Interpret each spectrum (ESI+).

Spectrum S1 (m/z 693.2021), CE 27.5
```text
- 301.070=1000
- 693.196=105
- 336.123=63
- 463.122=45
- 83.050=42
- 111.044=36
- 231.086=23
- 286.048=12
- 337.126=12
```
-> C32H37O17+; most likely C32H36O17 as [M+H]+. No structure assigned. Likely class: Flavonoids.
Assigned peaks: 83.050 C5H7O+ | 301.070 C16H13O6+ | 463.122 C22H23O11+ | 693.196 C32H37O17+ precursor

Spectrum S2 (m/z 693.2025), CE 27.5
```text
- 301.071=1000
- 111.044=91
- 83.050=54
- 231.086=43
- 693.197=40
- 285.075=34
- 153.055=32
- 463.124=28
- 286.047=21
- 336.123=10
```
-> Ion formula C32H37O17+; adduct and structure open. Likely class: Flavonoids.
Assigned peaks: 83.050 C5H7O+ | 111.044 C6H7O2+ | 231.086 C10H15O6+ | 301.071 C16H13O6+ | 693.197 C32H37O17+ precursor

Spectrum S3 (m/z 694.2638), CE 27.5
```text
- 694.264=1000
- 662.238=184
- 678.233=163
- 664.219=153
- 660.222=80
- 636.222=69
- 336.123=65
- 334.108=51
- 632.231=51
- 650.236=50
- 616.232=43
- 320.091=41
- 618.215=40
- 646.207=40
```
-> No annotation.

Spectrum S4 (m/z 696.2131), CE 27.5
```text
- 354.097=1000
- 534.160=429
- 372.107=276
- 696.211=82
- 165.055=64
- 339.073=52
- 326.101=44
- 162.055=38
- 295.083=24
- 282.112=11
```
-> Best ion formula, uncertain: C31H38NO17+.
Assigned peaks: 165.055 C9H9O3+ | 326.101 C18H16NO5+ | 354.097 C19H16NO6+ | 372.107 C19H18NO7+ | 534.160 C25H28NO12+ | 696.211 C31H38NO17+ precursor

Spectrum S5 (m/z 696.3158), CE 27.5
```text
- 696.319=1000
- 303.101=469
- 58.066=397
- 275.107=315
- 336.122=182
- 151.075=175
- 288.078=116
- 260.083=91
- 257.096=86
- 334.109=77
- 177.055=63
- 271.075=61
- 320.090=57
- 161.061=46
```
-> No confident match or formula.

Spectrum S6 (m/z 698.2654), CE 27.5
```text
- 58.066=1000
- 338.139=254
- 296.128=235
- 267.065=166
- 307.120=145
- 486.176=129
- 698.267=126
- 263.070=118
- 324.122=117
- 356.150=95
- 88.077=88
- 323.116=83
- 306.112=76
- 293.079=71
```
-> Unassigned.

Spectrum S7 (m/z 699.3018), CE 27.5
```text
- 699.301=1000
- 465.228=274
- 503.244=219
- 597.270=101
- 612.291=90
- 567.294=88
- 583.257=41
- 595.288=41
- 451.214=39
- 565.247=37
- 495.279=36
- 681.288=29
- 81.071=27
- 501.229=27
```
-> Unknown.

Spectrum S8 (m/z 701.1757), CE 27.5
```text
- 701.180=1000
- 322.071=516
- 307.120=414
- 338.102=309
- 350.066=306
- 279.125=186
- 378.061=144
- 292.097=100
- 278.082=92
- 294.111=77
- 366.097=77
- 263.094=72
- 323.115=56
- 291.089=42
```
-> Unknown.

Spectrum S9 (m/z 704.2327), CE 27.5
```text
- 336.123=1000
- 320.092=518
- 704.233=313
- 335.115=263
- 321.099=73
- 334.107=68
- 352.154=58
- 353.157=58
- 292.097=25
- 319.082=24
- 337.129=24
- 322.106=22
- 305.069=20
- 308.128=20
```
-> No annotation.

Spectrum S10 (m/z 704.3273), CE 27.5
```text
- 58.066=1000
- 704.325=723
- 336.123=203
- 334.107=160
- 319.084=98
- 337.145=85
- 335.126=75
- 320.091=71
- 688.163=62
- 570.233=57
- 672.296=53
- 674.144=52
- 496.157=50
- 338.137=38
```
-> No confident match or formula.

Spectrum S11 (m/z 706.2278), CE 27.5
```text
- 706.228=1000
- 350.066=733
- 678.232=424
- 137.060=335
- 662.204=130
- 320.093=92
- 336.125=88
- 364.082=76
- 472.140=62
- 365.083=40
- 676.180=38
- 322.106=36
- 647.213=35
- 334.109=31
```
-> No confident match or formula.

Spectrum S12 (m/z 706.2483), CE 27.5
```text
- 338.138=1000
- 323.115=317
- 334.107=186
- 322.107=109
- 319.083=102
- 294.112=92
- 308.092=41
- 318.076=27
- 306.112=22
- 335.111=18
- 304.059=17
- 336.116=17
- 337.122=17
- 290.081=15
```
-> No annotation.

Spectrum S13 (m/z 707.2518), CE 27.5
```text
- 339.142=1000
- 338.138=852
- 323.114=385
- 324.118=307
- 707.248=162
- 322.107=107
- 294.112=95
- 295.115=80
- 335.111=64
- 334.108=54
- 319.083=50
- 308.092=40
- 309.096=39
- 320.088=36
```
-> No annotation.

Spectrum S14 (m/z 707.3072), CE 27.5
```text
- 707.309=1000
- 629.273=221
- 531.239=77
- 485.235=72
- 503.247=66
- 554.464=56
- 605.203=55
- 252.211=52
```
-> Not annotated.

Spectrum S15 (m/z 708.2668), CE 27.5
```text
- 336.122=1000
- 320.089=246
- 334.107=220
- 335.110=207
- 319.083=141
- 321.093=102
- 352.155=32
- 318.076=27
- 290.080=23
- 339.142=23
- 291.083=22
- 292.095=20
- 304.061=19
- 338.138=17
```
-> No confident match or formula.

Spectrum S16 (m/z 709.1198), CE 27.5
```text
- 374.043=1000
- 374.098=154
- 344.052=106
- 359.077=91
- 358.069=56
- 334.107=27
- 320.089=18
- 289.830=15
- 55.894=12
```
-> Unknown.

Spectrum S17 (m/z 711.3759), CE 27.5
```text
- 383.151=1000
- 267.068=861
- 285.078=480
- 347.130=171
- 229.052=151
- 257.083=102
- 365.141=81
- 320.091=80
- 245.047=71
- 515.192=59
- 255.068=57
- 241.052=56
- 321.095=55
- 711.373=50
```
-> Not annotated.

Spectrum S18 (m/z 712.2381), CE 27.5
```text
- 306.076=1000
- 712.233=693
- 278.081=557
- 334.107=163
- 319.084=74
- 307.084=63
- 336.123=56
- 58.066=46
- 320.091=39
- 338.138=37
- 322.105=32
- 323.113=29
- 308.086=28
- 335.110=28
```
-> Not annotated.

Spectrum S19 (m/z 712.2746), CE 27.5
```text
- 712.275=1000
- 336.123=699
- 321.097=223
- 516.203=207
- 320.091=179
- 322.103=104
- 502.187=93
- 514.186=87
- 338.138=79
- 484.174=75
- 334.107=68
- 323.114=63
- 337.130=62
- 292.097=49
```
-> Unknown.

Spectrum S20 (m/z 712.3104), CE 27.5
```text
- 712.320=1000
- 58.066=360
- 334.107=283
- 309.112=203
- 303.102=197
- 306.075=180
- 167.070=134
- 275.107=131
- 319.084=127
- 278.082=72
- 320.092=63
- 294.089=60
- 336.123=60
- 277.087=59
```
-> Not annotated.

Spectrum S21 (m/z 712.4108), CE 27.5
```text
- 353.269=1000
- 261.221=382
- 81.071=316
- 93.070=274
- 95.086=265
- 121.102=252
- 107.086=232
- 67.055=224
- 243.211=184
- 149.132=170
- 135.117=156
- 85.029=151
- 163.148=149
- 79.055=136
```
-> C33H62NO15+; most likely C33H58O15 as [M+NH4]+. No structure assigned.
Assigned peaks: 67.055 C5H7+ | 79.055 C6H7+ | 81.071 C6H9+ | 85.029 C4H5O2+ | 93.070 C7H9+ | 95.086 C7H11+ | 107.086 C8H11+ | 121.102 C9H13+ | 135.117 C10H15+ | 149.132 C11H17+ | 163.148 C12H19+ | 243.211 C18H27+ | 261.221 C18H29O+ | 353.269 C21H37O4+

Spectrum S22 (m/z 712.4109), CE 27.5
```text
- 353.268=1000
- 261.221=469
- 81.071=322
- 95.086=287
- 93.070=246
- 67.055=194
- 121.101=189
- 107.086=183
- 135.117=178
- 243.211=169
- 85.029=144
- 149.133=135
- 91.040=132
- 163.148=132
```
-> C33H62NO15+; most likely C33H58O15 as [M+NH4]+. No structure assigned.
Assigned peaks: 67.055 C5H7+ | 81.071 C6H9+ | 85.029 C4H5O2+ | 91.040 C3H7O3+ | 93.070 C7H9+ | 95.086 C7H11+ | 107.086 C8H11+ | 121.101 C9H13+ | 135.117 C10H15+ | 149.133 C11H17+ | 163.148 C12H19+ | 243.211 C18H27+ | 261.221 C18H29O+ | 353.268 C21H37O4+

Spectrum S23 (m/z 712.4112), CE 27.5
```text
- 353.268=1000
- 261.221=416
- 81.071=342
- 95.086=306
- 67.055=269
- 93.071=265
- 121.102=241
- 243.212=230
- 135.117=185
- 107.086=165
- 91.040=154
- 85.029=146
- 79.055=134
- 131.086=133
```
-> C33H62NO15+; most likely C33H58O15 as [M+NH4]+. No structure assigned.
Assigned peaks: 67.055 C5H7+ | 79.055 C6H7+ | 81.071 C6H9+ | 85.029 C4H5O2+ | 91.040 C3H7O3+ | 93.071 C7H9+ | 95.086 C7H11+ | 107.086 C8H11+ | 121.102 C9H13+ | 131.086 C10H11+ | 135.117 C10H15+ | 243.212 C18H27+ | 261.221 C18H29O+ | 353.268 C21H37O4+

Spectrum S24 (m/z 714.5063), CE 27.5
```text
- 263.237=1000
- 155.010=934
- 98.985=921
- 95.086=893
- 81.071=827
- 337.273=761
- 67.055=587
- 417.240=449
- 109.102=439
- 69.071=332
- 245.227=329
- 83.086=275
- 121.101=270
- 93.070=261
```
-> Ion formula C39H73NO8P+; adduct and structure open. Likely class: Glycerophospholipids.
Assigned peaks: 67.055 C5H7+ | 69.071 C5H9+ | 81.071 C6H9+ | 83.086 C6H11+ | 93.070 C7H9+ | 95.086 C7H11+ | 98.985 H4O4P+ | 109.102 C8H13+ | 121.101 C9H13+ | 155.010 C3H8O5P+ | 245.227 C18H29+ | 263.237 C18H31O+ | 337.273 C21H37O3+ | 417.240 C21H38O6P+

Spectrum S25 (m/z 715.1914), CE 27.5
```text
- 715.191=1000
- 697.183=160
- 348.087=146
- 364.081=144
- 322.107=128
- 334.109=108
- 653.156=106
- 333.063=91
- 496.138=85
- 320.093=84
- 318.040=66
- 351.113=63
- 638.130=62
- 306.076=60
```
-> No confident match or formula.

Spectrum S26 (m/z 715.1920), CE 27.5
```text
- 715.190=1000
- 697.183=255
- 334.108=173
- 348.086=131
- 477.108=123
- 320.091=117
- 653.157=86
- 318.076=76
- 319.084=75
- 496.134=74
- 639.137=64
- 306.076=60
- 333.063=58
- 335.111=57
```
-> No confident match or formula.

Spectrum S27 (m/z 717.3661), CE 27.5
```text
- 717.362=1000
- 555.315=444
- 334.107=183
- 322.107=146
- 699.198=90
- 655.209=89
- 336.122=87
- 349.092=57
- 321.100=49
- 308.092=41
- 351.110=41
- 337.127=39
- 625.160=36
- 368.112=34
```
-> No annotation.

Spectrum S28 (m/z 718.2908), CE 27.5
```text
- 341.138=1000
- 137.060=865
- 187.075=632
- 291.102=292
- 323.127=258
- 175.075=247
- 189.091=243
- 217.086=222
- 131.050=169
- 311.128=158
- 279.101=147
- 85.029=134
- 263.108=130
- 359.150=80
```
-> C32H48NO17+; most likely C32H44O17 as [M+NH4]+. No structure assigned. Likely class: Lignan glycosides.
Assigned peaks: 85.029 C4H5O2+ | 131.050 C9H7O+ | 137.060 C8H9O2+ | 175.075 C11H11O2+ | 187.075 C12H11O2+ | 189.091 C12H13O2+ | 217.086 C13H13O3+ | 263.108 C18H15O2+ | 279.101 C18H15O3+ | 291.102 C19H15O3+ | 311.128 C19H19O4+ | 323.127 C20H19O4+ | 341.138 C20H21O5+ | 359.150 C20H23O6+

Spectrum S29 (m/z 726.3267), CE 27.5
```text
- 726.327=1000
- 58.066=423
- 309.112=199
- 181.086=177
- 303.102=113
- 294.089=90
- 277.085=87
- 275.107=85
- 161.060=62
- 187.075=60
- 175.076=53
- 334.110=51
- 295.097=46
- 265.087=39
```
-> Unknown.

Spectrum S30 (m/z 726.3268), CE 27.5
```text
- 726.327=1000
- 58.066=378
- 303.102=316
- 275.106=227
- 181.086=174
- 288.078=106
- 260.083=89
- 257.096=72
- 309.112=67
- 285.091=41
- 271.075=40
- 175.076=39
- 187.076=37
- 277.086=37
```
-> No annotation.

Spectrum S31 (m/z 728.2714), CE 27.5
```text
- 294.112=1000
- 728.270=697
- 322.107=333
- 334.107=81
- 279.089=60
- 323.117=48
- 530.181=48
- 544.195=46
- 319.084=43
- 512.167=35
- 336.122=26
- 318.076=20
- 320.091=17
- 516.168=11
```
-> Unassigned.

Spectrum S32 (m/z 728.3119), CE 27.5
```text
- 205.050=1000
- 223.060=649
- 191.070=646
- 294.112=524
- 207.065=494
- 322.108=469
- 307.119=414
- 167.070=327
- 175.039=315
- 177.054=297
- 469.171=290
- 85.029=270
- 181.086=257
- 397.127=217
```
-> Ion formula C34H50NO16+; adduct and structure open.
Assigned peaks: 85.029 C4H5O2+ | 167.070 C9H11O3+ | 175.039 C10H7O3+ | 177.054 C10H9O3+ | 181.086 C10H13O3+ | 191.070 C11H11O3+ | 205.050 C11H9O4+ | 207.065 C11H11O4+ | 223.060 C11H11O5+ | 294.112 C18H16NO3+ | 307.119 C16H19O6+ | 322.108 C19H16NO4+ | 397.127 C22H21O7+ | 469.171 C22H29O11+

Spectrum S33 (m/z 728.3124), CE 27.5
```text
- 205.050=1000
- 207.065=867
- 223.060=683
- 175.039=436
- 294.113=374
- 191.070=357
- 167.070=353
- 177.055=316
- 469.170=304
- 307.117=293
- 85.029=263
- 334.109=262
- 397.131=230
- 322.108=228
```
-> Ion formula C34H50NO16+; adduct and structure open.
Assigned peaks: 85.029 C4H5O2+ | 167.070 C9H11O3+ | 175.039 C10H7O3+ | 177.055 C10H9O3+ | 191.070 C11H11O3+ | 205.050 C11H9O4+ | 207.065 C11H11O4+ | 223.060 C11H11O5+ | 294.113 C18H16NO3+ | 307.117 C16H19O6+ | 322.108 C19H16NO4+ | 334.109 C20H16NO4+ | 397.131 C25H19NO4+• | 469.170 C22H29O11+

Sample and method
Source given for the study: Coptis chinensis
Mass spectrometer: Q Exactive
Title: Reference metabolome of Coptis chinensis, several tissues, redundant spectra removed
